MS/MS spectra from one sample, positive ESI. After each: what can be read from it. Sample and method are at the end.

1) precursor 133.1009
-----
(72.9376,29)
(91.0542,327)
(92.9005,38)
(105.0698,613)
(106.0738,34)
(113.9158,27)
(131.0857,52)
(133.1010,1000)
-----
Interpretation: The ion is C10H13+. Estimated probability 1.00. It comes off at 4.8 min.
Peaks: 133.1010: precursor | 105.0698: C8H9+ | 91.0542: C7H7+

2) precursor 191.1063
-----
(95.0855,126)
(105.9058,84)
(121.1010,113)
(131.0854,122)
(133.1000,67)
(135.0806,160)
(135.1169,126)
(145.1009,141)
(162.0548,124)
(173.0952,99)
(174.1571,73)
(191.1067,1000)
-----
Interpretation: The ion is C12H15O2+. Estimated probability 0.98. It comes off at 5.3 min.
Possible structures for C12H14O2 [M+H]+ (probability): 5-oxahexacyclo[5.5.1.02,6.03,10.04,8.09,13]tridecan-4-ol, OC12OC3C4C5CCC(C6C5C3C61)C42 12% | 2,8a-dimethyl-5,8-dihydro-4aH-naphthalene-1,4-dione, CC1=CC(=O)C2CC=CCC2(C)C1=O 11% | 9-methylidenetricyclo[3.3.3.01,5]undecane-2,8-dione, C=C1CCC23CCC(=O)C12C(=O)CC3 6% | none of these 71%
Peaks: 191.1067: precursor | 173.0952: C12H13O+ | 145.1009: C11H13+ | 135.1169: C10H15+ | 135.0806: C9H11O+ | 131.0854: C10H11+ | 121.1010: C9H13+ | 95.0855: C7H11+

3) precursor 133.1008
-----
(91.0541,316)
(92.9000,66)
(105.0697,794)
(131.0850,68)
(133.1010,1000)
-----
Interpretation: The ion is C10H13+. Estimated probability 1.00. It comes off at 5.4 min.
Peaks: 133.1010: precursor | 105.0697: C8H9+ | 91.0541: C7H7+

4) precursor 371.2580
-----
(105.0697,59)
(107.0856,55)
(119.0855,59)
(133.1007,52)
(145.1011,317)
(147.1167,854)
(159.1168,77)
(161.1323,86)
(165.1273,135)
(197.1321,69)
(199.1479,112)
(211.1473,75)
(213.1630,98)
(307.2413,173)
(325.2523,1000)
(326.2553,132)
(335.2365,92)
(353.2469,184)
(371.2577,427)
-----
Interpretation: The ion is C24H35O3+. Class: Steroids and steroid derivatives. Estimated probability 1.00. It comes off at 5.5 min.
Peaks: 371.2577: precursor | 353.2469: C24H33O2+ | 335.2365: C24H31O+ | 325.2523: C23H33O+ | 307.2413: C23H31+ | 213.1630: C16H21+ | 211.1473: C16H19+ | 199.1479: C15H19+ | 197.1321: C15H17+ | 165.1273: C11H17O+ | 161.1323: C12H17+ | 159.1168: C12H15+ | 147.1167: C11H15+ | 145.1011: C11H13+ | 133.1007: C10H13+ | 119.0855: C9H11+ | 107.0856: C8H11+ | 105.0697: C8H9+

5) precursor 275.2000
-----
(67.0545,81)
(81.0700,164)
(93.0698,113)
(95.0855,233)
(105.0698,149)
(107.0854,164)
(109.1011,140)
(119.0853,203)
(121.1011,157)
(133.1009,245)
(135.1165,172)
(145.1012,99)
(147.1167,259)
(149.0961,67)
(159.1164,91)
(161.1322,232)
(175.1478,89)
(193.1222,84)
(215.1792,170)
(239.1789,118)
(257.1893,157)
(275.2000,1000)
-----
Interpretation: The ion is C18H27O2+. Estimated probability 1.00. It comes off at 5.7 min.
Peaks: 275.2000: precursor | 257.1893: C18H25O+ | 239.1789: C18H23+ | 215.1792: C16H23+ | 193.1222: C12H17O2+ | 175.1478: C13H19+ | 161.1322: C12H17+ | 159.1164: C12H15+ | 149.0961: C10H13O+ | 147.1167: C11H15+ | 145.1012: C11H13+ | 135.1165: C10H15+ | 133.1009: C10H13+ | 121.1011: C9H13+ | 119.0853: C9H11+ | 109.1011: C8H13+ | 107.0854: C8H11+ | 105.0698: C8H9+ | 95.0855: C7H11+ | 93.0698: C7H9+ | 81.0700: C6H9+ | 67.0545: C5H7+

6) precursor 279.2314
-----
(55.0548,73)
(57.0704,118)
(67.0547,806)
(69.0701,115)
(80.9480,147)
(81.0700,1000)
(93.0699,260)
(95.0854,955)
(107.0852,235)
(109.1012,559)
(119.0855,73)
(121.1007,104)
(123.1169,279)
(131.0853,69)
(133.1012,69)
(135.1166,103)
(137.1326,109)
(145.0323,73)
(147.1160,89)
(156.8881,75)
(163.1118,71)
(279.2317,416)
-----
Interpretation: The ion is C18H31O2+. Estimated probability 1.00. It comes off at 6.1 min.
Peaks: 279.2317: precursor | 163.1118: C11H15O+ | 147.1160: C11H15+ | 137.1326: C10H17+ | 135.1166: C10H15+ | 133.1012: C10H13+ | 131.0853: C10H11+ | 123.1169: C9H15+ | 121.1007: C9H13+ | 119.0855: C9H11+ | 109.1012: C8H13+ | 107.0852: C8H11+ | 95.0854: C7H11+ | 93.0699: C7H9+ | 81.0700: C6H9+ | 69.0701: C5H9+ | 67.0547: C5H7+ | 57.0704: C4H9+ | 55.0548: C4H7+

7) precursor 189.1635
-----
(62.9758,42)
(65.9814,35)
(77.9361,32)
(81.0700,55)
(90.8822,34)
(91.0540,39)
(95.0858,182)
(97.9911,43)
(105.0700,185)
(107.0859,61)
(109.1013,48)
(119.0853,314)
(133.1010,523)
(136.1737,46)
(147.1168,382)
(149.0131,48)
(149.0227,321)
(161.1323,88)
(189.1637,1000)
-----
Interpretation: The ion is C14H21+. Estimated probability 1.00. It comes off at 6.9 min.
Possible structures for C14H22O [M+H-H2O]+ (probability): C=C(C)C1CCC2(C)CCC(O)C=C2C1 9% | CC1(O)CCC2C=CCC3C(C21)C3(C)C (in silico) 3% | CC1=CC2(C=CC(C)O2)C(C(C)C)CC1 3% | none of these 85%
Peaks: 189.1637: precursor | 161.1323: C12H17+ | 147.1168: C11H15+ | 133.1010: C10H13+ | 119.0853: C9H11+ | 109.1013: C8H13+ | 107.0859: C8H11+ | 105.0700: C8H9+ | 95.0858: C7H11+ | 91.0540: C7H7+ | 81.0700: C6H9+

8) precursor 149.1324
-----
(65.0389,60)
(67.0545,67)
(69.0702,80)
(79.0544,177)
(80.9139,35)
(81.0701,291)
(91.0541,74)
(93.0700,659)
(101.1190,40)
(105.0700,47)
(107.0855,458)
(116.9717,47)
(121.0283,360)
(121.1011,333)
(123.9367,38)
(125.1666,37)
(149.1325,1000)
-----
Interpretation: The ion is C11H17+. Estimated probability 1.00. It comes off at 7.0 min.
Peaks: 149.1325: precursor | 121.1011: C9H13+ | 107.0855: C8H11+ | 105.0700: C8H9+ | 93.0700: C7H9+ | 91.0541: C7H7+ | 81.0701: C6H9+ | 79.0544: C6H7+ | 69.0702: C5H9+ | 67.0545: C5H7+ | 65.0389: C5H5+

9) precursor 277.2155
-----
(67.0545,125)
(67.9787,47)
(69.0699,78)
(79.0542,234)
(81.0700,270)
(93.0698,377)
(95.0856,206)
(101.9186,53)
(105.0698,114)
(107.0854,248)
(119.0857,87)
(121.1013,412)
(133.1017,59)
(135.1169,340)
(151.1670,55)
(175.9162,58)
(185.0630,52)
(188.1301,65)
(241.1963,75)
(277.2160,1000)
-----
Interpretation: The ion is C18H29O2+. Estimated probability 1.00. It comes off at 7.5 min.
Peaks: 277.2160: precursor | 135.1169: C10H15+ | 133.1017: C10H13+ | 121.1013: C9H13+ | 119.0857: C9H11+ | 107.0854: C8H11+ | 105.0698: C8H9+ | 95.0856: C7H11+ | 93.0698: C7H9+ | 81.0700: C6H9+ | 79.0542: C6H7+ | 69.0699: C5H9+ | 67.0545: C5H7+

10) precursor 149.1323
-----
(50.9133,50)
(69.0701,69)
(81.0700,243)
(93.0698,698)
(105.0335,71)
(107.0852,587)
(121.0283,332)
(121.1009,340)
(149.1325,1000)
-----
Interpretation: The ion is C11H17+. Estimated probability 1.00. It comes off at 8.0 min.
Peaks: 149.1325: precursor | 121.1009: C9H13+ | 107.0852: C8H11+ | 93.0698: C7H9+ | 81.0700: C6H9+ | 69.0701: C5H9+

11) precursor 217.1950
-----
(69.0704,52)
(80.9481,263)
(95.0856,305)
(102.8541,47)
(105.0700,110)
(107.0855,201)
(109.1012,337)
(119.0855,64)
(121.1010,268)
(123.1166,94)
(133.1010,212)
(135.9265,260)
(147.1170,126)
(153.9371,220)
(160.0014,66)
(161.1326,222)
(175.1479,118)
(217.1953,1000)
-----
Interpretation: The ion is C16H25+. Estimated probability 1.00. It comes off at 8.0 min.
Peaks: 217.1953: precursor | 175.1479: C13H19+ | 161.1326: C12H17+ | 147.1170: C11H15+ | 133.1010: C10H13+ | 123.1166: C9H15+ | 121.1010: C9H13+ | 119.0855: C9H11+ | 109.1012: C8H13+ | 107.0855: C8H11+ | 105.0700: C8H9+ | 95.0856: C7H11+ | 69.0704: C5H9+

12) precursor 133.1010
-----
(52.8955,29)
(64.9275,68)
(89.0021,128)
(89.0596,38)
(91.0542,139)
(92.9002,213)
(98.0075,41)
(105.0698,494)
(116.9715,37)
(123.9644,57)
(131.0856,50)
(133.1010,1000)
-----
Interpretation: The ion is C10H13+. Estimated probability 1.00. It comes off at 8.1 min.
Peaks: 133.1010: precursor | 105.0698: C8H9+ | 91.0542: C7H7+

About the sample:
Sample origin: Mus musculus
Mass spectrometer: Q Exactive
Study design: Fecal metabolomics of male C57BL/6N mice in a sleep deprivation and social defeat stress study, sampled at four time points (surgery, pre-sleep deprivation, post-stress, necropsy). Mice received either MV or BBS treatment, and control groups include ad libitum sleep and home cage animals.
Sample: material: stool; sleep: ad libitum; treatment: MV; time: post stress; strain: C57BL/6N; method: C18 reverse phase, positive mode, Q Exactive; extract: methanol-water (1:1); latitude and longitude as deposited: 42.06 N, 87.67 W
Study: ONR Primary - Stool
